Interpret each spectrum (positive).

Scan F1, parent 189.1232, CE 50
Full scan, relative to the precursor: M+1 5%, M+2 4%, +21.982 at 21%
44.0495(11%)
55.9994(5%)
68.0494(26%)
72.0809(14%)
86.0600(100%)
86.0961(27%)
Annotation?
Ion formula C8H17N2O3+; adduct and structure open. Likely class: Carboxylic acids and derivatives. Possibly formed in the source. Retention 667 s.
Peaks: 86.0961 C5H12N+; 86.0600 C4H8NO+; 72.0809 C4H10N+; 68.0494 C4H6N+; 44.0495 C2H6N+

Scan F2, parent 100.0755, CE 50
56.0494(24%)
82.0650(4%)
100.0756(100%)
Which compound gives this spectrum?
Ion formula C5H10NO+; adduct and structure open. Retention 667 s.
Peaks: 100.0756 precursor; 82.0650 C5H8N+; 56.0494 C3H6N+

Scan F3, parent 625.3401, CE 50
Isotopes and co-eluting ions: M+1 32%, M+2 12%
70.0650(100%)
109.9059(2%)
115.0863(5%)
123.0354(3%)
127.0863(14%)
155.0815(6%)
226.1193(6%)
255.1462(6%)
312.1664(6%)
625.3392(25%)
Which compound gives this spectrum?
Ion formula C26H45N10O8+; adduct and structure open. Likely class: Polypeptides. Retention 667 s.
Peaks: 625.3392 precursor; 312.1664 C13H22N5O4+; 226.1193 C10H16N3O3+; 155.0815 C7H11N2O2+; 127.0863 C6H11N2O+; 115.0863 C5H11N2O+; 70.0650 C4H8N+

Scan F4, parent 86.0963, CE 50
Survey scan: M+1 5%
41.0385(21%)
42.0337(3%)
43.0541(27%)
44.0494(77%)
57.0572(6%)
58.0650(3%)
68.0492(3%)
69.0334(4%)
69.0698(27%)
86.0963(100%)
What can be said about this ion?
Ion formula C5H12N+; adduct and structure open. Retention 667 s.
Peaks: 86.0963 precursor; 69.0698 C5H9+; 44.0494 C2H6N+; 43.0541 C3H7+; 42.0337 C2H4N+; 41.0385 C3H5+

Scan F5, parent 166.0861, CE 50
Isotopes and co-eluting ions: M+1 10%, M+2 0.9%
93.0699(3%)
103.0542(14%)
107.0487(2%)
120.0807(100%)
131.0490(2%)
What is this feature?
Phenylalanine, C9H11NO2, [M+H]+, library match (level 2). SMILES NC(Cc1ccccc1)C(=O)O. (Organic acids and derivatives / Carboxylic acids and derivatives). Retention 668 s.
Peaks: 131.0490 C9H7O+; 120.0807 C8H10N+; 107.0487 C7H7O+; 103.0542 C8H7+; 93.0699 C7H9+

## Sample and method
Organism or sample type: Escherichia coli
Instrument: Thermo Orbitrap Exploris 240
This injection: material: culture supernatant; time: 0 h; strain: clinical isolate; dose: 4x MIC
Study: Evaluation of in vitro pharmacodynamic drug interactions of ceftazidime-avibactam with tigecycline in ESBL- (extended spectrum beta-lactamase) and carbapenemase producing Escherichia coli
